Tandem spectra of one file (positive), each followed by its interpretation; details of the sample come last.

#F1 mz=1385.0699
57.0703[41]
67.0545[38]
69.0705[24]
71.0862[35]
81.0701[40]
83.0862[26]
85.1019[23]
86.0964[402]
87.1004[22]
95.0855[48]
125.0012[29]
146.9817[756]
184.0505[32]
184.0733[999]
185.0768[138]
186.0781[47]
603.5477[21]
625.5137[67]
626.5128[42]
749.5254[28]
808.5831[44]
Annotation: No annotation. Eluted at 5.8 min.

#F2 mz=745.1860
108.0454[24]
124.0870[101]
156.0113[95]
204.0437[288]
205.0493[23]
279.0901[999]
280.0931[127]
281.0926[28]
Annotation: No confident match or formula. Eluted at 1.9 min.

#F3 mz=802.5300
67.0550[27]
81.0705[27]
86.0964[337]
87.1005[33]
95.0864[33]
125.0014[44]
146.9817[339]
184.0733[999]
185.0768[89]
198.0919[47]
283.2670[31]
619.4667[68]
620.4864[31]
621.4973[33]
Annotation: Composition C44H78NNaO8P+; not identified further. Likely class: Glycerophospholipids. Eluted at 6.9 min.
Peak formulas, by exact mass: 86.0964 C5H12N+ | 146.9817 C2H5NaO4P+ | 198.0919 C13H12NO+

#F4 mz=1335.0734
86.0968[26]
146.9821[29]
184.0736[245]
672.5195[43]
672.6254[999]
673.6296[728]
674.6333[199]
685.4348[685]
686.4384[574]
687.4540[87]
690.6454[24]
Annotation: Unknown. Eluted at 7.3 min.

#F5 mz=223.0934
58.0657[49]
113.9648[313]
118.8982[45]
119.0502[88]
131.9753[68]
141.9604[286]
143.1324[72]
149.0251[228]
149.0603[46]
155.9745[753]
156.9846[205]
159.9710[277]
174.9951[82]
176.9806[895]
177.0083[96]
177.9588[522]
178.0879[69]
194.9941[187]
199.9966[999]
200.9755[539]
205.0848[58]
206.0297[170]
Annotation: Not annotated. Eluted at 1.7 min.

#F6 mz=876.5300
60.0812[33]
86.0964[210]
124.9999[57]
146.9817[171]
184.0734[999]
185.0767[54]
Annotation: Not annotated. Eluted at 6.8 min.

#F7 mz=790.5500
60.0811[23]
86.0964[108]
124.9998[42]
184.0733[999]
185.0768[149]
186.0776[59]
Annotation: No confident match or formula. Eluted at 6.2 min.

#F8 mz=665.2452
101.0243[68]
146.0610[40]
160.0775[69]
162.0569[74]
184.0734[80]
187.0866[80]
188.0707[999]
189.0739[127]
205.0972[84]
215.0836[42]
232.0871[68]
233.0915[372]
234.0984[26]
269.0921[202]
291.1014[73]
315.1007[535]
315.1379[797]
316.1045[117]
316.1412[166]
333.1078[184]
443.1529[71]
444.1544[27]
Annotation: Not annotated. Eluted at 3.7 min.

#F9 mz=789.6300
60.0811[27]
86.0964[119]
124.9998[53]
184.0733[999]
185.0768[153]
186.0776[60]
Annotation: Not annotated. Eluted at 6.7 min.

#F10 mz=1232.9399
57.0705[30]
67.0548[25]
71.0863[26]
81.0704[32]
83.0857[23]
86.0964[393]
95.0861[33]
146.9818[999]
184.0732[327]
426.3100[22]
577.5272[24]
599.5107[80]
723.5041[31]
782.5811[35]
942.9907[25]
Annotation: Unknown. Eluted at 5.8 min.

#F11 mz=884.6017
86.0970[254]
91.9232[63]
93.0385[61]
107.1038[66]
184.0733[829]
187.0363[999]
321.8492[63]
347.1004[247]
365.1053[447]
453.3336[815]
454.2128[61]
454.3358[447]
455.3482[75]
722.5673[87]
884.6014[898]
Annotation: No confident match or formula. Eluted at 6.4 min.

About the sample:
Source: Homo sapiens
MS platform: Q Exactive
Preparation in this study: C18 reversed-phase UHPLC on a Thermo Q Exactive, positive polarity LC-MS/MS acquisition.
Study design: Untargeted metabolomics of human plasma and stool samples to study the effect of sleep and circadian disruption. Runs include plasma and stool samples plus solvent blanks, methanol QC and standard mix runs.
Sample metadata: material: blood plasma; method: C18 RP-UHPLC, positive mode, Q Exactive
Project: ONR HumanStudy
